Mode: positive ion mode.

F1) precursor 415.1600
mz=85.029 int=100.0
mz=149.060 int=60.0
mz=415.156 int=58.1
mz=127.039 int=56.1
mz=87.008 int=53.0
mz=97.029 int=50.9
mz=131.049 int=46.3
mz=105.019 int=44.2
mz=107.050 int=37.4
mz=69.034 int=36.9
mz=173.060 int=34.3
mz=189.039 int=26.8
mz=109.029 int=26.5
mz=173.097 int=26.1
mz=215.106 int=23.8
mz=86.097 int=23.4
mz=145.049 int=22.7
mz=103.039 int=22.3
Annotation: Unknown. CE 27.5.

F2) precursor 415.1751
mz=397.165 int=100.0 = C23H25O6+ (loss of H2O)
mz=273.113 int=75.7 = C16H17O4+ (loss of C7H10O3)
mz=137.060 int=64.7 = C8H9O2+
mz=243.102 int=25.9 = C15H15O3+ (loss of C8H12O4)
mz=213.091 int=24.4 = C14H13O2+
mz=198.067 int=15.1 = C13H10O2+•
mz=225.091 int=14.2 = C15H13O2+ (loss of C8H14O5)
mz=85.029 int=13.0 = C4H5O2+
mz=161.061 int=11.4 = C10H9O2+
mz=199.075 int=11.0 = C13H11O2+
mz=197.097 int=10.8 = C14H13O+
mz=151.075 int=10.1 = C9H11O2+
mz=105.019 int=9.9 = C3H5O4+
mz=127.039 int=9.3 = C6H7O3+
mz=255.101 int=7.2 = C16H15O3+ (loss of C7H12O4)
mz=185.096 int=7.1 = C13H13O+
mz=91.055 int=7.0 = C7H7+
mz=215.107 int=6.4 = C14H15O2+
Annotation: The ion is C23H27O7+. (p = 0.99). CE 27.5.

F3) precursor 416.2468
mz=277.216 int=100.0 = C18H29O2+ (loss of C3H9NO3S)
mz=93.070 int=35.3 = C7H9+
mz=79.055 int=24.3 = C6H7+
mz=107.086 int=24.3 = C8H11+
mz=81.071 int=22.0 = C6H9+
mz=95.086 int=18.5 = C7H11+
mz=135.117 int=18.4 = C10H15+
mz=67.055 int=16.3 = C5H7+
mz=91.055 int=14.0 = C7H7+
mz=105.070 int=13.3 = C8H9+
mz=121.102 int=13.2 = C9H13+
mz=149.133 int=12.9 = C11H17+
mz=416.245 int=12.7 = precursor
mz=398.236 int=12.1 = C21H36NO4S+ (loss of H2O)
mz=119.086 int=10.9 = C9H11+
mz=55.055 int=9.7 = C4H7+
mz=259.206 int=9.6 = C18H27O+ (loss of C3H11NO4S)
mz=69.071 int=9.3 = C5H9+
Annotation: Ion C21H38NO5S+, likely [M+H]+ of C21H37NO5S; structure open. (p = 0.96). CE 27.5.

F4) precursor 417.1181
mz=285.076 int=100.0 = C16H13O5+ (loss of C5H8O4)
mz=242.057 int=12.8 = C14H10O4+•
mz=270.052 int=10.6 = C15H10O5+•
mz=283.108 int=3.4
mz=319.129 int=2.5
mz=301.118 int=2.3
mz=399.192 int=1.7
mz=133.065 int=1.1
mz=167.070 int=1.0
mz=286.079 int=1.0
Annotation: Ion C21H21O9+, likely [M+H]+ of C21H20O9; structure open. Class: Flavonoids. (p = 0.99). CE 27.5.
Ranked candidates for C21H20O9 [M+H]+: COc1ccc(-c2cc(=O)c3c(O)cc(OC4OCC(O)C(O)C4O)cc3o2)cc1 (in silico) (0.19); COc1ccc(-c2cc(=O)c3c(O)cc(OC4OC(CO)C(O)C4O)cc3o2)cc1 (in silico) (0.03); not listed (0.78)

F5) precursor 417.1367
mz=417.137 int=100.0 = precursor
mz=373.147 int=40.7 = C15H26NaO9+ (loss of CO2)
mz=331.137 int=5.6 = C13H24NaO8+ (loss of C3H2O3)
mz=167.071 int=4.7 = C9H11O3+
mz=297.076 int=2.9
mz=169.083 int=2.8 = C7H14NaO3+
mz=267.065 int=2.2
mz=285.076 int=1.8
mz=271.043 int=1.4
mz=85.029 int=1.3
mz=381.098 int=1.2
mz=173.060 int=1.0
mz=268.072 int=1.0
mz=181.050 int=0.9
mz=321.078 int=0.8
mz=374.150 int=0.8
mz=399.108 int=0.8
mz=81.070 int=0.7
Annotation: Ion C16H26NaO11+, likely [M+Na]+ of C16H26O11; structure open. (p = 0.92). CE 27.5.

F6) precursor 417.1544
mz=137.060 int=100.0 = C8H9O2+
mz=123.044 int=74.0 = C7H7O2+
mz=167.070 int=55.4 = C9H11O3+
mz=147.044 int=30.3 = C9H7O2+
mz=161.060 int=30.0 = C10H9O2+
mz=285.112 int=29.0 = C17H17O4+ (loss of C5H8O4)
mz=181.050 int=24.6 = C9H9O4+
mz=417.153 int=18.6 = precursor
mz=163.075 int=17.3 = C10H11O2+
mz=189.055 int=15.9 = C11H9O3+
mz=173.060 int=12.6 = C11H9O2+
mz=297.111 int=11.4
mz=145.065 int=8.7 = C10H9O+
mz=231.065 int=8.6 = C13H11O4+ (loss of C9H14O4)
mz=339.122 int=8.6 = C20H19O5+ (loss of C2H6O3)
mz=381.134 int=8.3 = C22H21O6+ (loss of 2 H2O)
mz=135.044 int=7.6 = C8H7O2+
mz=79.055 int=7.4 = C6H7+
Annotation: Ion formula probably C22H25O8+. (p = 0.89). CE 27.5.

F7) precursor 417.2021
mz=283.108 int=100.0 = C16H15N2O3+ (loss of C6H14O3)
mz=319.129 int=59.3 = C16H19N2O5+ (loss of C6H10O)
mz=301.118 int=57.9 = C16H17N2O4+ (loss of C6H12O2)
mz=399.192 int=46.4 = C22H27N2O5+ (loss of H2O)
mz=167.070 int=35.8 = C9H11O3+
mz=417.202 int=30.2 = precursor
mz=329.113 int=25.8 = C17H17N2O5+ (loss of C5H12O)
mz=181.049 int=15.4 = C9H9O4+
mz=206.154 int=12.8 = C13H20NO+
mz=287.102 int=12.1 = C15H15N2O4+ (loss of C7H14O2)
mz=204.138 int=11.4 = C13H18NO+
mz=81.071 int=9.8 = C6H9+
mz=255.114 int=9.4 = C15H15N2O2+ (loss of C7H14O4)
mz=166.050 int=8.8 = C8H8NO3+
mz=357.181 int=7.6 = C20H25N2O4+ (loss of C2H4O2)
mz=257.092 int=7.3 = C14H13N2O3+ (loss of C8H16O3)
mz=173.060 int=6.5 = C11H9O2+
mz=227.118 int=6.1 = C14H15N2O+ (loss of C8H14O5)
Annotation: Ion C22H29N2O6+, likely [M+H]+ of C22H28N2O6; structure open. (p = 0.90). CE 27.5.

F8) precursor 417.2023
mz=283.108 int=100.0 = C16H15N2O3+ (loss of C6H14O3)
mz=301.119 int=62.1 = C16H17N2O4+ (loss of C6H12O2)
mz=319.129 int=58.4 = C16H19N2O5+ (loss of C6H10O)
mz=399.192 int=44.2 = C22H27N2O5+ (loss of H2O)
mz=167.070 int=39.1 = C9H11O3+
mz=417.202 int=31.7 = precursor
mz=329.113 int=24.2 = C17H17N2O5+ (loss of C5H12O)
mz=181.050 int=17.9 = C9H9O4+
mz=206.154 int=14.8 = C13H20NO+
mz=287.103 int=13.3 = C15H15N2O4+ (loss of C7H14O2)
mz=255.113 int=12.0 = C15H15N2O2+ (loss of C7H14O4)
mz=204.139 int=11.6 = C13H18NO+
mz=81.071 int=10.0 = C6H9+
mz=357.181 int=9.6 = C20H25N2O4+ (loss of C2H4O2)
mz=166.050 int=9.2 = C8H8NO3+
mz=227.118 int=9.0 = C14H15N2O+ (loss of C8H14O5)
mz=257.092 int=8.1 = C14H13N2O3+ (loss of C8H16O3)
mz=212.094 int=6.3
Annotation: Ion C22H29N2O6+, likely [M+H]+ of C22H28N2O6; structure open. (p = 0.90). CE 27.5.

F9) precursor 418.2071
mz=81.071 int=100.0 = C6H9+
mz=137.133 int=42.9 = C10H17+
mz=135.117 int=37.0 = C10H15+
mz=85.029 int=28.5 = C4H5O2+
mz=93.070 int=27.9 = C7H9+
mz=127.039 int=25.8 = C6H7O3+
mz=107.086 int=25.2 = C8H11+
mz=105.019 int=23.0 = C3H5O4+
mz=97.029 int=22.0 = C5H5O2+
mz=145.050 int=14.1 = C6H9O4+
mz=87.008 int=14.0 = C3H3O3+
mz=109.029 int=13.0 = C6H5O2+
mz=95.086 int=11.8 = C7H11+
mz=69.034 int=11.1 = C4H5O+
mz=231.050 int=9.5 = C9H11O7+ (loss of C10H21NO2)
mz=81.034 int=9.4 = C5H5O+
mz=99.045 int=6.6 = C5H7O2+
mz=249.061 int=6.5 = C9H13O8+ (loss of C10H19NO)
Annotation: Ion C19H32NO9+, likely [M+NH4]+ of C19H28O9; structure open. Class: Prenol lipids. (p = 1.00). CE 27.5.

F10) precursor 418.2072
mz=93.070 int=100.0 = C7H9+
mz=107.086 int=97.7 = C8H11+
mz=85.029 int=66.9 = C4H5O2+
mz=135.117 int=60.3 = C10H15+
mz=127.039 int=57.6 = C6H7O3+
mz=105.019 int=50.1 = C3H5O4+
mz=85.065 int=47.4 = C5H9O+
mz=97.029 int=41.7 = C5H5O2+
mz=145.049 int=33.1 = C6H9O4+
mz=81.071 int=31.0 = C6H9+
mz=91.055 int=30.4 = C7H7+
mz=109.029 int=29.2 = C6H5O2+
mz=87.008 int=28.3 = C3H3O3+
mz=69.034 int=24.4 = C4H5O+
mz=79.055 int=23.7 = C6H7+
mz=81.034 int=23.3 = C5H5O+
mz=231.050 int=22.3 = C9H11O7+ (loss of C10H21NO2)
mz=284.111 int=20.4
Annotation: The ion is C19H32NO9+. Class: Prenol lipids. (p = 1.00). CE 27.5.

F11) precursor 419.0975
mz=287.055 int=100.0 = C15H11O6+ (loss of C5H8O4)
mz=153.018 int=4.6 = C7H5O4+
mz=135.044 int=1.4
mz=288.058 int=1.2
Annotation: The ion is C20H19O10+. Class: Flavonoids. (p = 1.00). CE 27.5.

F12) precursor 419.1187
mz=85.029 int=100.0 = C4H5O2+
mz=171.065 int=70.5 = C8H11O4+
mz=127.039 int=68.4 = C6H7O3+
mz=195.065 int=46.2 = C10H11O4+
mz=87.008 int=44.5 = C3H3O3+
mz=97.029 int=43.0 = C5H5O2+
mz=139.039 int=42.3 = C7H7O3+
mz=81.034 int=39.1 = C5H5O+
mz=109.029 int=37.1 = C6H5O2+
mz=69.034 int=36.9 = C4H5O+
mz=145.050 int=34.9 = C6H9O4+
mz=163.039 int=32.4 = C9H7O3+
mz=159.029 int=32.0 = C6H7O5+
mz=279.087 int=31.1 = C14H15O6+ (loss of C3H8O6)
mz=105.019 int=28.7 = C3H5O4+
mz=213.076 int=28.6 = C10H13O5+
mz=237.076 int=27.7 = C12H13O5+ (loss of C5H10O7)
mz=107.049 int=27.1 = C7H7O+
Annotation: The ion is C17H23O12+. Class: Organooxygen compounds. (p = 1.00). CE 27.5.

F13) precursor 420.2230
mz=81.071 int=100.0 = C6H9+
mz=137.133 int=35.4 = C10H17+
mz=105.019 int=9.9 = C3H5O4+
mz=85.029 int=9.7 = C4H5O2+
mz=127.039 int=8.1 = C6H7O3+
mz=95.086 int=7.5 = C7H11+
mz=145.050 int=5.3 = C6H9O4+
mz=79.055 int=4.9 = C6H7+
mz=87.008 int=4.0 = C3H3O3+
mz=97.029 int=4.0 = C5H5O2+
mz=231.051 int=3.6
mz=249.061 int=2.8
mz=69.034 int=2.5
mz=284.098 int=2.5
mz=81.034 int=2.4
mz=273.126 int=2.1
mz=67.055 int=2.0
mz=109.029 int=1.5
Annotation: Ion C19H34NO9+, likely [M+NH4]+ of C19H30O9; structure open. (p = 0.98). CE 27.5.
Ranked candidates for C19H30O9 [M+NH4]+: C=CC(C)(CCC=C(C)C)OC1OC(COC(=O)CC(=O)O)C(O)C(O)C1O (0.44); CC(C)=CCCC(C)=CCOC1OC(COC(=O)CC(=O)O)C(O)C(O)C1O (0.33); not listed (0.23)

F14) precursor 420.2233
mz=137.133 int=100.0 = C10H17+
mz=95.086 int=44.6 = C7H11+
mz=81.071 int=37.9 = C6H9+
mz=85.029 int=10.2 = C4H5O2+
mz=127.039 int=9.9 = C6H7O3+
mz=105.019 int=7.5 = C3H5O4+
mz=57.071 int=7.1 = C4H9+
mz=97.029 int=7.0 = C5H5O2+
mz=67.055 int=6.8 = C5H7+
mz=273.128 int=6.5
mz=145.050 int=5.2 = C6H9O4+
mz=231.050 int=4.7 = C9H11O7+ (loss of C10H23NO2)
mz=79.055 int=4.2 = C6H7+
mz=109.102 int=4.0 = C8H13+
mz=69.034 int=3.7
mz=81.034 int=2.9
mz=109.029 int=2.6
mz=87.008 int=2.4
Annotation: Ion C19H34NO9+, likely [M+NH4]+ of C19H30O9; structure open. (p = 0.95). CE 27.5.
Ranked candidates for C19H30O9 [M+NH4]+: C=CC(C)(CCC=C(C)C)OC1OC(COC(=O)CC(=O)O)C(O)C(O)C1O (0.44); CC(C)=CCCC(C)=CCOC1OC(COC(=O)CC(=O)O)C(O)C(O)C1O (0.33); not listed (0.23)

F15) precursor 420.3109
mz=420.311 int=100.0 = precursor
mz=191.070 int=75.9 = C11H11O3+
mz=147.044 int=65.6 = C9H7O2+
mz=256.264 int=43.9 = C16H34NO+ (loss of C9H8O3)
mz=88.076 int=17.7 = C4H10NO+
mz=70.066 int=12.3 = C4H8N+
mz=102.092 int=12.2 = C5H12NO+
mz=57.071 int=6.5 = C4H9+
mz=91.055 int=4.8 = C7H7+
mz=71.086 int=2.4
mz=119.050 int=2.4
mz=67.055 int=1.7
mz=273.127 int=1.7
mz=58.066 int=1.2
mz=228.233 int=1.2
mz=403.248 int=1.2
mz=79.055 int=1.1
mz=93.070 int=1.1
Annotation: Ion formula probably C25H42NO4+. (p = 0.68). CE 27.5.

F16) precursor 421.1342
mz=127.039 int=100.0 = C6H7O3+
mz=115.039 int=77.1 = C5H7O3+
mz=85.029 int=66.7 = C4H5O2+
mz=103.039 int=61.9 = C4H7O3+
mz=145.050 int=56.3 = C6H9O4+
mz=99.045 int=43.7 = C5H7O2+
mz=97.029 int=36.2 = C5H5O2+
mz=109.029 int=21.9 = C6H5O2+
mz=163.060 int=21.3 = C6H11O5+
mz=87.045 int=21.1 = C4H7O2+
mz=81.034 int=16.5 = C5H5O+
mz=69.034 int=13.8 = C4H5O+
mz=271.081 int=8.5 = C12H15O7+ (loss of C5H10O5)
mz=274.130 int=8.3
mz=59.050 int=7.0 = C3H7O+
mz=187.060 int=6.5 = C8H11O5+
mz=139.039 int=5.1 = C7H7O3+
mz=70.066 int=4.5
Annotation: Ion C17H25O12+, likely [M+H]+ of C17H24O12; structure open. (p = 0.82). CE 27.5.

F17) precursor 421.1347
mz=127.039 int=100.0 = C6H7O3+
mz=85.029 int=4.6 = C4H5O2+
mz=289.092 int=3.9
mz=69.034 int=3.3 = C4H5O+
mz=97.029 int=2.0 = C5H5O2+
mz=115.039 int=1.9
mz=259.166 int=1.8
mz=87.045 int=1.5 = C4H7O2+
mz=133.050 int=1.1
Annotation: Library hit: O1C(COC2OCC(O)(CO)C2O)C(O)C(O)C(O)C1Oc1c(C)occc1=O; C17H24O12; [M+H]+. Stereochemistry is not determined. Belongs to Organic oxygen compounds > Organooxygen compounds. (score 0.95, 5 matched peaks). CE 27.5.

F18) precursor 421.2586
mz=421.258 int=100.0 = precursor
mz=329.211 int=80.0 = C21H29O3+ (loss of C3H8O3)
mz=403.248 int=64.6 = C24H35O5+ (loss of H2O)
mz=95.050 int=50.9 = C6H7O+
mz=67.055 int=45.5 = C5H7+
mz=79.055 int=34.2 = C6H7+
mz=91.055 int=32.3 = C7H7+
mz=81.071 int=28.0 = C6H9+
mz=93.071 int=25.7 = C7H9+
mz=95.086 int=23.0 = C7H11+
mz=121.065 int=21.2 = C8H9O+
mz=55.055 int=20.7 = C4H7+
mz=105.070 int=20.7 = C8H9+
mz=109.102 int=20.3 = C8H13+
mz=107.050 int=20.1 = C7H7O+
mz=119.086 int=19.7 = C9H11+
mz=311.201 int=17.2 = C21H27O2+ (loss of C3H10O4)
mz=347.223 int=15.7 = C21H31O4+ (loss of C3H6O2)
Annotation: The ion is C24H37O6+. (p = 0.99). CE 27.5.

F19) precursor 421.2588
mz=421.260 int=100.0 = precursor
mz=329.211 int=67.8 = C21H29O3+ (loss of C3H8O3)
mz=403.248 int=53.7 = C24H35O5+ (loss of H2O)
mz=95.050 int=51.6 = C6H7O+
mz=67.055 int=48.4 = C5H7+
mz=91.055 int=38.1 = C7H7+
mz=81.071 int=36.9 = C6H9+
mz=95.086 int=30.5 = C7H11+
mz=79.055 int=29.1 = C6H7+
mz=93.071 int=26.8 = C7H9+
mz=55.055 int=25.2 = C4H7+
mz=109.102 int=25.0 = C8H13+
mz=107.050 int=24.3 = C7H7O+
mz=105.070 int=22.8 = C8H9+
mz=119.086 int=21.7 = C9H11+
mz=131.086 int=19.9 = C10H11+
mz=121.065 int=18.3 = C8H9O+
mz=129.070 int=15.0 = C10H9+
Annotation: The ion is C24H37O6+. (p = 0.99). CE 27.5.

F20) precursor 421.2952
mz=347.258 int=100.0 = C22H35O3+ (loss of C3H6O2)
mz=421.297 int=91.7 = precursor
mz=57.071 int=37.2 = C4H9+
mz=81.071 int=24.5 = C6H9+
mz=137.060 int=23.9 = C8H9O2+
mz=67.055 int=21.1 = C5H7+
mz=95.086 int=20.7 = C7H11+
mz=93.071 int=19.4 = C7H9+
mz=365.269 int=19.1 = C22H37O4+ (loss of C3H4O)
mz=85.065 int=18.1 = C5H9O+
mz=91.055 int=16.8 = C7H7+
mz=107.086 int=16.4 = C8H11+
mz=135.081 int=14.6 = C9H11O+
mz=79.055 int=14.4 = C6H7+
mz=109.065 int=14.0 = C7H9O+
mz=123.081 int=13.2 = C8H11O+
mz=119.086 int=12.7 = C9H11+
mz=69.071 int=12.1 = C5H9+
Annotation: The ion is C25H41O5+. (p = 0.98). CE 27.5.

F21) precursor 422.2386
mz=225.149 int=100.0 = C13H21O3+ (loss of C6H15NO6)
mz=207.138 int=49.1 = C13H19O2+
mz=95.086 int=23.1 = C7H11+
mz=179.143 int=19.9 = C12H19O+
mz=123.081 int=17.7 = C8H11O+
mz=69.071 int=13.3 = C5H9+
mz=243.159 int=13.2 = C13H23O4+ (loss of C6H13NO5)
mz=189.128 int=11.0 = C13H17O+
mz=85.029 int=10.9 = C4H5O2+
mz=121.101 int=10.1 = C9H13+
mz=161.133 int=9.3
mz=111.081 int=8.3 = C7H11O+
mz=147.117 int=8.3 = C11H15+
mz=137.133 int=8.1
mz=81.071 int=7.5 = C6H9+
mz=109.102 int=6.9 = C8H13+
mz=105.070 int=6.7 = C8H9+
mz=107.086 int=6.5 = C8H11+
Annotation: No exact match. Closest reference: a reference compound, CC(=O)CCC1=C(C)C(OC2OC(CO)C(O)C(O)C2O)C(O)CC1(C)C ([M+NH4]+ 406.2435), shifted by +15.9949 (+O). Likely C19H32O9, observed as [M+NH4]+. The scaffold is a hypothesis. CE 27.5.

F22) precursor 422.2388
mz=243.159 int=100.0 = C13H23O4+ (loss of C6H13NO5)
mz=147.117 int=67.6 = C11H15+
mz=81.071 int=60.7 = C6H9+
mz=165.128 int=50.8 = C11H17O+
mz=225.149 int=48.7 = C13H21O3+ (loss of C6H15NO6)
mz=193.123 int=40.7 = C12H17O2+
mz=197.154 int=31.7 = C12H21O2+
mz=105.070 int=29.7 = C8H9+
mz=67.055 int=26.2 = C5H7+
mz=91.055 int=23.5 = C7H7+
mz=85.029 int=22.6 = C4H5O2+
mz=119.086 int=22.2 = C9H11+
mz=123.117 int=18.7 = C9H15+
mz=95.086 int=15.5 = C7H11+
mz=79.055 int=14.7 = C6H7+
mz=133.102 int=14.7 = C10H13+
mz=121.101 int=13.9 = C9H13+
mz=93.071 int=12.1 = C7H9+
Annotation: Ion C19H36NO9+, likely [M+NH4]+ of C19H32O9; structure open. (p = 0.95). CE 27.5.

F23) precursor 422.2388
mz=243.159 int=100.0 = C13H23O4+ (loss of C6H13NO5)
mz=147.117 int=67.6 = C11H15+
mz=81.071 int=60.7 = C6H9+
mz=165.128 int=50.8 = C11H17O+
mz=225.149 int=48.7 = C13H21O3+ (loss of C6H15NO6)
mz=193.123 int=40.7 = C12H17O2+
mz=197.154 int=31.7 = C12H21O2+
mz=105.070 int=29.7 = C8H9+
mz=67.055 int=26.2 = C5H7+
mz=91.055 int=23.5 = C7H7+
mz=85.029 int=22.6 = C4H5O2+
mz=119.086 int=22.2 = C9H11+
mz=123.117 int=18.7 = C9H15+
mz=95.086 int=15.5 = C7H11+
mz=79.055 int=14.7 = C6H7+
mz=133.102 int=14.7 = C10H13+
mz=121.101 int=13.9 = C9H13+
mz=93.071 int=12.1 = C7H9+
Annotation: Ion C19H36NO9+, likely [M+NH4]+ of C19H32O9; structure open. (p = 0.95). CE 27.5.

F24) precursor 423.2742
mz=81.071 int=100.0 = C6H9+
mz=67.055 int=92.7 = C5H7+
mz=93.071 int=72.1 = C7H9+
mz=95.086 int=71.7 = C7H11+
mz=79.055 int=64.6 = C6H7+
mz=107.086 int=52.4 = C8H11+
mz=105.070 int=51.5 = C8H9+
mz=387.253 int=49.6 = C24H35O4+ (loss of 2 H2O)
mz=91.055 int=48.7 = C7H7+
mz=109.102 int=47.3 = C8H13+
mz=405.263 int=44.7 = C24H37O5+ (loss of H2O)
mz=119.086 int=44.5 = C9H11+
mz=131.086 int=44.1 = C10H11+
mz=121.102 int=42.8 = C9H13+
mz=133.101 int=41.1 = C10H13+
mz=81.034 int=39.7 = C5H5O+
mz=369.244 int=38.4 = C24H33O3+ (loss of 3 H2O)
mz=69.071 int=36.6 = C5H9+
Annotation: The ion is C24H39O6+. (p = 0.99). CE 27.5.

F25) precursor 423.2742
mz=67.055 int=100.0 = C5H7+
mz=423.275 int=79.6 = precursor
mz=109.102 int=63.9 = C8H13+
mz=81.071 int=47.3 = C6H9+
mz=93.070 int=25.6 = C7H9+
mz=79.055 int=18.6 = C6H7+
mz=107.086 int=16.7 = C8H11+
mz=173.117 int=16.7 = C9H17O3+
mz=91.055 int=15.2 = C7H7+
mz=149.133 int=14.4 = C11H17+
mz=95.086 int=13.2 = C7H11+
mz=55.055 int=12.3 = C4H7+
mz=69.071 int=11.4 = C5H9+
mz=83.086 int=10.9 = C6H11+
mz=195.138 int=10.6 = C12H19O2+
mz=119.086 int=7.3 = C9H11+
mz=121.101 int=6.9 = C9H13+
mz=133.102 int=6.7 = C10H13+
Annotation: The ion is C24H39O6+. (p = 0.99). CE 27.5.

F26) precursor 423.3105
mz=423.312 int=100.0 = precursor
mz=123.081 int=33.0 = C8H11O+
mz=179.143 int=24.4 = C12H19O+
mz=331.263 int=23.6 = C22H35O2+ (loss of C3H8O3)
mz=81.071 int=18.5 = C6H9+
mz=67.055 int=16.7 = C5H7+
mz=95.086 int=14.1 = C7H11+
mz=311.258 int=13.5 = C19H35O3+ (loss of C6H8O2)
mz=69.071 int=12.6 = C5H9+
mz=107.086 int=12.6 = C8H11+
mz=93.070 int=11.3 = C7H9+
mz=109.102 int=10.8 = C8H13+
mz=113.000 int=10.1
mz=55.055 int=9.5 = C4H7+
mz=169.026 int=9.4
mz=109.065 int=9.2 = C7H9O+
mz=119.086 int=7.9 = C9H11+
mz=83.086 int=7.7 = C6H11+
Annotation: Ion C25H43O5+, likely [M+H]+ of C25H42O5; structure open. (p = 0.81). CE 27.5.
Ranked candidates for C25H42O5 [M+H]+: CCCCCc1oc(C=CCCCCCCCCC(=O)OCC(O)CO)c(C)c1C (in silico) (0.16); not listed (0.84)

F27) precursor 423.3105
mz=423.312 int=100.0 = precursor
mz=123.081 int=37.5 = C8H11O+
mz=179.143 int=28.1 = C12H19O+
mz=331.263 int=23.2 = C22H35O2+ (loss of C3H8O3)
mz=67.055 int=13.8 = C5H7+
mz=81.071 int=13.4 = C6H9+
mz=95.086 int=10.3 = C7H11+
mz=109.065 int=10.1 = C7H9O+
mz=93.070 int=9.4 = C7H9+
mz=109.102 int=9.1 = C8H13+
mz=107.086 int=8.1 = C8H11+
mz=69.071 int=7.4 = C5H9+
mz=55.055 int=6.3 = C4H7+
mz=135.081 int=6.2 = C9H11O+
mz=79.055 int=6.1 = C6H7+
mz=119.086 int=6.1 = C9H11+
mz=121.101 int=5.6 = C9H13+
mz=349.274 int=5.5 = C22H37O3+ (loss of C3H6O2)
Annotation: Ion C25H43O5+, likely [M+H]+ of C25H42O5; structure open. (p = 0.83). CE 27.5.
Ranked candidates for C25H42O5 [M+H]+: CCCCCc1oc(C=CCCCCCCCCC(=O)OCC(O)CO)c(C)c1C (in silico) (0.16); not listed (0.84)

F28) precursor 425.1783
mz=425.178 int=100.0 = precursor
mz=287.037 int=67.6 = C9H12NaO9+ (loss of C10H18)
mz=289.053 int=65.3 = C9H14NaO9+ (loss of C10H16)
mz=81.071 int=11.3 = C6H9+
mz=243.048 int=9.2 = C8H12NaO7+ (loss of C11H18O2)
mz=95.086 int=7.9 = C7H11+
mz=67.055 int=7.8 = C5H7+
mz=381.189 int=7.4 = C18H30NaO7+ (loss of CO2)
mz=245.065 int=7.2 = C10H13O7+ (loss of C9H17NaO2)
mz=109.102 int=5.9 = C8H13+
mz=105.070 int=5.2 = C8H9+
mz=55.055 int=4.6 = C4H7+
mz=107.086 int=4.3 = C8H11+
mz=93.070 int=4.2 = C7H9+
mz=121.102 int=3.6 = C9H13+
mz=69.071 int=3.5 = C5H9+
mz=79.055 int=3.5 = C6H7+
mz=85.029 int=3.5 = C4H5O2+
Annotation: Ion C19H30NaO9+, likely [M+Na]+ of C19H30O9; structure open. (p = 0.92). CE 27.5.
Ranked candidates for C19H30O9 [M+Na]+: C=CC(C)(CCC=C(C)C)OC1OC(COC(=O)CC(=O)O)C(O)C(O)C1O (0.49); CC(C)=CCCC(C)=CCOC1OC(COC(=O)CC(=O)O)C(O)C(O)C1O (0.18); not listed (0.33)

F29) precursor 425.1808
mz=135.081 int=100.0 = C9H11O+
mz=233.117 int=82.6 = C14H17O3+ (loss of C7H12O6)
mz=263.128 int=74.4 = C15H19O4+ (loss of C6H10O5)
mz=245.118 int=68.7 = C15H17O3+ (loss of C6H12O6)
mz=173.096 int=42.6 = C12H13O+
mz=85.029 int=33.1 = C4H5O2+
mz=127.039 int=30.1 = C6H7O3+
mz=215.107 int=28.5 = C14H15O2+
mz=109.029 int=27.9 = C6H5O2+
mz=103.039 int=25.7 = C4H7O3+
mz=199.112 int=25.0 = C14H15O+
mz=227.107 int=24.4 = C15H15O2+ (loss of C6H14O7)
mz=99.044 int=21.5 = C5H7O2+
mz=187.112 int=19.5 = C13H15O+
mz=69.035 int=15.8 = C4H5O+
mz=159.081 int=15.3 = C11H11O+
mz=83.050 int=14.6 = C5H7O+
mz=217.122 int=13.3 = C14H17O2+
Annotation: Ion C21H29O9+, likely [M+H]+ of C21H28O9; structure open. (p = 0.96). CE 27.5.
Ranked candidates: CC(C=CC1(O)C(C)=CC(=O)CC1(C)COC(=O)CC(C)(O)CC(=O)O)=CC(=O)O as [M+H]+ (0.43); CC(C=CC1(O)C(C)=CC(=O)CC1(C)CO)=CC(=O)OC(C)(CC(=O)O)CC(=O)O as [M+H]+ (0.09); CC(C=CC1(O)C(C)=CC(=O)CC1(C)COC1OC(CO)C(O)C(O)C1O)=CC(=O)O as [M+H-H2O]+ (0.05); not listed (0.43)

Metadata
Species named by the depositors: Robinia pseudoacacia
MS platform: Q Exactive
Title: Reference metabolome of Robinia pseudoacacia, several tissues, redundant spectra removed
